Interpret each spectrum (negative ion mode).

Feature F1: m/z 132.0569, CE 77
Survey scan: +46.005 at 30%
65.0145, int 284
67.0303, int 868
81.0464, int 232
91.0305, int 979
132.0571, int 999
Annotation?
Likely formula C7H7N3 ([M-H]-, ion C7H6N3-). (p = 0.98). Elutes at 228 s.
Peak assignments: 65.0145 C3HN2- (loss of C4H5N); 67.0303 C3H3N2- (loss of C4H3N); 91.0305 C5H3N2- (loss of C2H3N); 132.0571 precursor

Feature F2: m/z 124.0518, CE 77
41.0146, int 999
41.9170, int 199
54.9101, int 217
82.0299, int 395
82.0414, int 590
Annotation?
The ion is C5H6N3O-. (p = 1.00). Elutes at 228 s.
Peak assignments: 82.0299 C4H4NO- (loss of CH2N2); 82.0414 C3H4N3- (loss of C2H2O)

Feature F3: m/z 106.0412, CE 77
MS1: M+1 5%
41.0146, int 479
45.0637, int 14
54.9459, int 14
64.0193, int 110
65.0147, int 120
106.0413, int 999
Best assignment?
The ion is C5H4N3-. (p = 1.00). Elutes at 229 s.
Peak assignments: 64.0193 C4H2N- (loss of CH2N2); 65.0147 C3HN2- (loss of C2H3N); 106.0413 precursor

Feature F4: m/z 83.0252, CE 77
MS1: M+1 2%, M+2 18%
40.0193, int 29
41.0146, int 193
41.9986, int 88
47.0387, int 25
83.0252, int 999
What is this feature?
Likely formula C3H4N2O ([M-H]-, ion C3H3N2O-). (p = 0.95). Elutes at 230 s.
Peak assignments: 40.0193 C2H2N- (loss of HNCO); 41.9986 CNO- (loss of C2H3N); 83.0252 precursor
Candidates for C3H4N2O [M-H]-, with the chance of each: 24% N-cyanoacetamide, CC(=O)NC#N; 76% not listed

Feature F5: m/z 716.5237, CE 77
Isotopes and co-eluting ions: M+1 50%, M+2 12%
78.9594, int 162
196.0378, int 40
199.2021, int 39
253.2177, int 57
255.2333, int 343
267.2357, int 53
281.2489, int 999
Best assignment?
PE 16:0_18:1, C39H76NO8P, [M-H]-; phosphatidylethanolamine by its class-specific fragments. Elutes at 231 s.
Peak assignments: 78.9594 O3P-; 196.0378 C5H11NO5P-; 253.2177 C16H29O2-; 255.2333 C16H31O2-; 281.2489 C18H33O2-

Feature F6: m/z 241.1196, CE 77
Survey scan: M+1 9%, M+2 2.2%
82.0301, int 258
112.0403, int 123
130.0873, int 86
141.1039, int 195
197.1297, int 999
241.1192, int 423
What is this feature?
Likely formula C11H18N2O4 ([M-H]-, ion C11H17N2O4-). Likely class: Carboxylic acids and derivatives. (p = 1.00). Elutes at 231 s.
Peak assignments: 82.0301 C4H4NO-; 112.0403 C5H6NO2-; 130.0873 C6H12NO2-; 141.1039 C7H13N2O-; 197.1297 C10H17N2O2- (loss of CO2); 241.1192 precursor
Candidates for C11H18N2O4 [M-H]-, with the chance of each: 41% Pyroglutamylleucine, CC(C)CC(NC(=O)C1CCC(=O)N1)C(=O)O; 28% PyroglutamylIsoleucine, CCC(C)C(NC(=O)C1CCC(=O)N1)C(=O)O; 5% 2-[(5-oxopyrrolidine-2-carbonyl)amino]hexanoic acid, CCCCC(NC(=O)C1CCC(=O)N1)C(=O)O; 26% not listed

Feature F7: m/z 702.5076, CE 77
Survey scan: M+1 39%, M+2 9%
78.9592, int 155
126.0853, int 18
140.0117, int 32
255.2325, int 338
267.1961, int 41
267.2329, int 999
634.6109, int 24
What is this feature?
Level 3: PE 16:0_17:1 | C38H74NO8P | [M-H]-. Elutes at 232 s.
Peak assignments: 78.9592 O3P-; 255.2325 C16H31O2-; 267.1961 C16H27O3-; 267.2329 C17H31O2-

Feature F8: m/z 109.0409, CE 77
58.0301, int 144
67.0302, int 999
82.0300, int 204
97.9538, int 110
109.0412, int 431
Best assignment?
Likely formula C5H6N2O ([M-H]-, ion C5H5N2O-). (p = 0.98). Elutes at 232 s.
Peak assignments: 67.0302 C3H3N2- (loss of C2H2O); 82.0300 C4H4NO- (loss of HCN); 109.0412 precursor
Candidates for C5H6N2O [M-H]-, with the chance of each: 36% N-[(Z)-2-cyanoethenyl]acetamide, CC(=O)NC=CC#N; 12% N-(1-cyanoethenyl)acetamide, C=C(C#N)NC(C)=O; 4% 1-Acetylimidazole, CC(=O)n1ccnc1; 48% not listed

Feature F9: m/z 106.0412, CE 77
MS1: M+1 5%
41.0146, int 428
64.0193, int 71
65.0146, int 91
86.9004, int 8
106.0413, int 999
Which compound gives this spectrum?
Likely formula C5H5N3 ([M-H]-, ion C5H4N3-). (p = 0.90). Elutes at 233 s.
Peak assignments: 64.0193 C4H2N- (loss of CH2N2); 65.0146 C3HN2- (loss of C2H3N); 106.0413 precursor
Candidates for C5H5N3 [M-H]-, with the chance of each: 11% 5-ethynyl-1H-imidazol-2-amine, C#Cc1cnc(N)[nH]1; 4% CC(CC#N)=NC#N (in silico); 85% not listed

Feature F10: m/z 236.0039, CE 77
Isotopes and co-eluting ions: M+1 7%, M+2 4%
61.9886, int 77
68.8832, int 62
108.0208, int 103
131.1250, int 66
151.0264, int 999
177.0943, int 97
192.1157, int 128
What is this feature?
No annotation. Elutes at 233 s.

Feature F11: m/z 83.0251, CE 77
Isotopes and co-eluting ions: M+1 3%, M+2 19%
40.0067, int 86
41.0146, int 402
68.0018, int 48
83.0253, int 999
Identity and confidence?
Likely formula C3H4N2O ([M-H]-, ion C3H3N2O-). (p = 0.99). Elutes at 233 s.
Peak assignments: 68.0018 C2N2O-•; 83.0253 precursor
Candidates for C3H4N2O [M-H]-, with the chance of each: 43% N-cyanoacetamide, CC(=O)NC#N; 57% not listed

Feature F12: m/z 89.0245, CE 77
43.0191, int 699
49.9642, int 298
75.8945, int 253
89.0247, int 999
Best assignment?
The ion is C3H5O3-. (p = 1.00). Elutes at 235 s.
Peak assignments: 43.0191 C2H3O- (loss of CH2O2); 89.0247 precursor

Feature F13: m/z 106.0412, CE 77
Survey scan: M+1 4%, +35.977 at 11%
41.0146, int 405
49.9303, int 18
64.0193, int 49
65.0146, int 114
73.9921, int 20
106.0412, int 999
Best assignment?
Likely formula C5H5N3 ([M-H]-, ion C5H4N3-). (p = 0.90). Elutes at 236 s.
Peak assignments: 64.0193 C4H2N- (loss of CH2N2); 65.0146 C3HN2- (loss of C2H3N); 106.0412 precursor
Candidates for C5H5N3 [M-H]-, with the chance of each: 11% 5-ethynyl-1H-imidazol-2-amine, C#Cc1cnc(N)[nH]1; 4% CC(CC#N)=NC#N (in silico); 85% not listed

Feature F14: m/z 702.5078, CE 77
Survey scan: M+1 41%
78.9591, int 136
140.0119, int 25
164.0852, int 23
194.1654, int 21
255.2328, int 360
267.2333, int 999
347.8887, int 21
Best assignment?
PE 16:0_17:1, C38H74NO8P, [M-H]-; phosphatidylethanolamine by its class-specific fragments. Double-bond positions are not determined. Elutes at 236 s.
Peak assignments: 78.9591 O3P-; 255.2328 C16H31O2-; 267.2333 C17H31O2-

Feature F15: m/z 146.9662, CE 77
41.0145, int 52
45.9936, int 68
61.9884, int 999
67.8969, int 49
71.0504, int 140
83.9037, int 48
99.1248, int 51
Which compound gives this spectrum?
Not annotated. Elutes at 236 s.

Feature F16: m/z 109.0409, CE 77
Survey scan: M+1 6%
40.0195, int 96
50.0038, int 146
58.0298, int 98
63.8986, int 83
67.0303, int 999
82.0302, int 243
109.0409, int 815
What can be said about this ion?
Likely formula C5H6N2O ([M-H]-, ion C5H5N2O-). (p = 0.99). Elutes at 236 s.
Peak assignments: 40.0195 C2H2N- (loss of C3H3NO); 50.0038 C3N- (loss of C2H5NO); 67.0303 C3H3N2- (loss of C2H2O); 82.0302 C4H4NO- (loss of HCN); 109.0409 precursor
Candidates for C5H6N2O [M-H]-, with the chance of each: 36% N-[(Z)-2-cyanoethenyl]acetamide, CC(=O)NC=CC#N; 12% N-(1-cyanoethenyl)acetamide, C=C(C#N)NC(C)=O; 4% 1-Acetylimidazole, CC(=O)n1ccnc1; 48% not listed

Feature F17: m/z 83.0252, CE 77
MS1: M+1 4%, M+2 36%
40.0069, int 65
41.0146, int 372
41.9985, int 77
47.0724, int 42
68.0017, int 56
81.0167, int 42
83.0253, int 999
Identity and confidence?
Likely formula C3H4N2O ([M-H]-, ion C3H3N2O-). (p = 0.96). Elutes at 237 s.
Peak assignments: 41.9985 CNO- (loss of C2H3N); 68.0017 C2N2O-•; 83.0253 precursor
Candidates for C3H4N2O [M-H]-, with the chance of each: 43% N-cyanoacetamide, CC(=O)NC#N; 57% not listed

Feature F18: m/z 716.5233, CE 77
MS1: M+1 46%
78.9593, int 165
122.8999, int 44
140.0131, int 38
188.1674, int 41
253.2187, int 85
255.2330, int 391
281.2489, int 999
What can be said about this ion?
PE 16:0_18:1, C39H76NO8P, [M-H]-; phosphatidylethanolamine by its class-specific fragments. Elutes at 237 s.
Peak assignments: 78.9593 O3P-; 255.2330 C16H31O2-; 281.2489 C18H33O2-

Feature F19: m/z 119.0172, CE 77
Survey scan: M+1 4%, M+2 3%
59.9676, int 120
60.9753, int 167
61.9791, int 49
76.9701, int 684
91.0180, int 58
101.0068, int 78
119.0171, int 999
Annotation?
Tentative composition C4H7O2S-. Likely class: Sulfonyls. (p = 0.51). Elutes at 238 s.
Peak assignments: 60.9753 CHOS- (loss of C3H6O); 76.9701 CHO2S- (loss of C3H6); 101.0068 C4H5OS- (loss of H2O); 119.0171 precursor

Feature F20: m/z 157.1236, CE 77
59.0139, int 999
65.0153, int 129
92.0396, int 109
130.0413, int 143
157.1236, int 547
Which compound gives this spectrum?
Likely formula C9H18O2 ([M-H]-, ion C9H17O2-). (p = 0.98). Elutes at 238 s.
Peak assignments: 59.0139 C2H3O2- (loss of C7H14); 157.1236 precursor
Candidates for C9H18O2 [M-H]-, with the chance of each: 10% 3,5,5-trimethyl-hexanoic acid, CC(CC(=O)O)CC(C)(C)C; 90% not listed

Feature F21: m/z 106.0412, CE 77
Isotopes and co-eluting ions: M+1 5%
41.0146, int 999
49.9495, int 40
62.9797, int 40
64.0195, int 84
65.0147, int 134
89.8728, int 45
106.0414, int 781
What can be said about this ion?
The ion is C5H4N3-. (p = 1.00). Elutes at 239 s.
Peak assignments: 64.0195 C4H2N- (loss of CH2N2); 65.0147 C3HN2- (loss of C2H3N); 106.0414 precursor

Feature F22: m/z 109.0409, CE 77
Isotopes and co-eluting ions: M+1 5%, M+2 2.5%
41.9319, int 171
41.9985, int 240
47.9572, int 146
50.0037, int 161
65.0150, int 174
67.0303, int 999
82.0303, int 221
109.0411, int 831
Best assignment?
Likely formula C5H6N2O ([M-H]-, ion C5H5N2O-). (p = 0.96). Elutes at 240 s.
Peak assignments: 41.9985 CNO- (loss of C4H5N); 50.0037 C3N- (loss of C2H5NO); 65.0150 C3HN2- (loss of C2H4O); 67.0303 C3H3N2- (loss of C2H2O); 82.0303 C4H4NO- (loss of HCN); 109.0411 precursor
Candidates for C5H6N2O [M-H]-, with the chance of each: 30% N-[(Z)-2-cyanoethenyl]acetamide, CC(=O)NC=CC#N; 8% N-(1-cyanoethenyl)acetamide, C=C(C#N)NC(C)=O; 62% not listed

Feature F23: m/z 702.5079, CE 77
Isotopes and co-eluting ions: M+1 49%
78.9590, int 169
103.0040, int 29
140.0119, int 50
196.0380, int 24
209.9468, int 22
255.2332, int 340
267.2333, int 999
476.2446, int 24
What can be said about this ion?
phosphatidylethanolamine; PE 16:0_17:1; C38H74NO8P; [M-H]-. Chain lengths come from the fragments; sn-positions and double-bond positions are open. Elutes at 240 s.
Peak assignments: 78.9590 O3P-; 140.0119 C2H7NO4P-; 255.2332 C16H31O2-; 267.2333 C17H31O2-

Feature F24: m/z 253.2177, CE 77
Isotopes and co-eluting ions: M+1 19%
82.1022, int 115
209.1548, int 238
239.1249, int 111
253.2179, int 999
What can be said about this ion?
The ion is C16H29O2-. May be an in-source fragment. (p = 0.97). Elutes at 240 s.
Peak assignments: 209.1548 C13H21O2- (loss of C3H8); 253.2179 precursor

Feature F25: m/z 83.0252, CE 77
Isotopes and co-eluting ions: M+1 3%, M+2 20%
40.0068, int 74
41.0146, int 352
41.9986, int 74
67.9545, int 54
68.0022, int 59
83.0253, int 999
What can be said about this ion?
Likely formula C3H4N2O ([M-H]-, ion C3H3N2O-). (p = 0.97). Elutes at 241 s.
Peak assignments: 41.9986 CNO- (loss of C2H3N); 68.0022 C2N2O-•; 83.0253 precursor
Candidates for C3H4N2O [M-H]-, with the chance of each: 43% N-cyanoacetamide, CC(=O)NC#N; 57% not listed

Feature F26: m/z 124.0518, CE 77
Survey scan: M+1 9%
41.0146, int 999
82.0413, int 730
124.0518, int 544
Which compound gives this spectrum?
The ion is C5H6N3O-. (p = 0.97). Elutes at 241 s.
Peak assignments: 82.0413 C3H4N3- (loss of C2H2O); 124.0518 precursor

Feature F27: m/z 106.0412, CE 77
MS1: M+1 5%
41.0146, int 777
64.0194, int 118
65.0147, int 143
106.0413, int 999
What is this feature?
Likely formula C5H5N3 ([M-H]-, ion C5H4N3-). (p = 0.90). Elutes at 243 s.
Peak assignments: 64.0194 C4H2N- (loss of CH2N2); 65.0147 C3HN2- (loss of C2H3N); 106.0413 precursor
Candidates for C5H5N3 [M-H]-, with the chance of each: 11% 5-ethynyl-1H-imidazol-2-amine, C#Cc1cnc(N)[nH]1; 4% CC(CC#N)=NC#N (in silico); 85% not listed

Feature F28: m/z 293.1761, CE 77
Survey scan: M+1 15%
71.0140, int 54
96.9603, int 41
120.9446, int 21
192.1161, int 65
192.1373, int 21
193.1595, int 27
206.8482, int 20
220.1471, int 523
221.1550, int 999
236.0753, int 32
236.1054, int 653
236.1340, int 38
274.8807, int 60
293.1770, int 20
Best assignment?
Not annotated. Elutes at 243 s.

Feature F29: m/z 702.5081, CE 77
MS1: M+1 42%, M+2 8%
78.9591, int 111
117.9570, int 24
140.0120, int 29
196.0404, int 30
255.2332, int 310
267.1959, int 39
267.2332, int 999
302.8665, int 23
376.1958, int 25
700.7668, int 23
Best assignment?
phosphatidylethanolamine; PE 16:0_17:1; C38H74NO8P; [M-H]-. Elutes at 243 s.
Peak assignments: 78.9591 O3P-; 255.2332 C16H31O2-; 267.2332 C17H31O2-

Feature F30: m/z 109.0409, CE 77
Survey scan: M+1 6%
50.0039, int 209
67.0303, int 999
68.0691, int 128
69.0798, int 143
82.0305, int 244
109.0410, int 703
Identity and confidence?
Likely formula C5H6N2O ([M-H]-, ion C5H5N2O-). (p = 0.97). Elutes at 244 s.
Peak assignments: 50.0039 C3N- (loss of C2H5NO); 67.0303 C3H3N2- (loss of C2H2O); 82.0305 C4H4NO- (loss of HCN); 109.0410 precursor
Candidates for C5H6N2O [M-H]-, with the chance of each: 36% N-[(Z)-2-cyanoethenyl]acetamide, CC(=O)NC=CC#N; 12% N-(1-cyanoethenyl)acetamide, C=C(C#N)NC(C)=O; 4% 1-Acetylimidazole, CC(=O)n1ccnc1; 48% not listed

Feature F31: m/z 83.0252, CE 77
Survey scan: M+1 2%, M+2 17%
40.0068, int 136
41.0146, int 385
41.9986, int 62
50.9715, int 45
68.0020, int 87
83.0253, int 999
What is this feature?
Likely formula C3H4N2O ([M-H]-, ion C3H3N2O-). (p = 0.98). Elutes at 245 s.
Peak assignments: 41.9986 CNO- (loss of C2H3N); 68.0020 C2N2O-•; 83.0253 precursor
Candidates for C3H4N2O [M-H]-, with the chance of each: 43% N-cyanoacetamide, CC(=O)NC#N; 57% not listed

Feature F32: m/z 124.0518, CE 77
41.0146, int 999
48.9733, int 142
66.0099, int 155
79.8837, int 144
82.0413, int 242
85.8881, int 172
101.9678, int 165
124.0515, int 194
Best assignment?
The ion is C5H6N3O-. (p = 0.95). Elutes at 245 s.
Peak assignments: 82.0413 C3H4N3- (loss of C2H2O); 124.0515 precursor

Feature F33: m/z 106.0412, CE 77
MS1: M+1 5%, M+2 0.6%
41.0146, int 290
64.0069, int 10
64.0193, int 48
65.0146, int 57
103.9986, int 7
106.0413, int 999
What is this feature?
The ion is C5H4N3-. (p = 1.00). Elutes at 246 s.
Peak assignments: 64.0193 C4H2N- (loss of CH2N2); 65.0146 C3HN2- (loss of C2H3N); 106.0413 precursor

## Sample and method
Organism: Escherichia coli
MS platform: Thermo Orbitrap Exploris 240
Material: bacterial cell pellet
Dose: 4x MIC
Time: 4 h
Strain: clinical isolate
Dataset: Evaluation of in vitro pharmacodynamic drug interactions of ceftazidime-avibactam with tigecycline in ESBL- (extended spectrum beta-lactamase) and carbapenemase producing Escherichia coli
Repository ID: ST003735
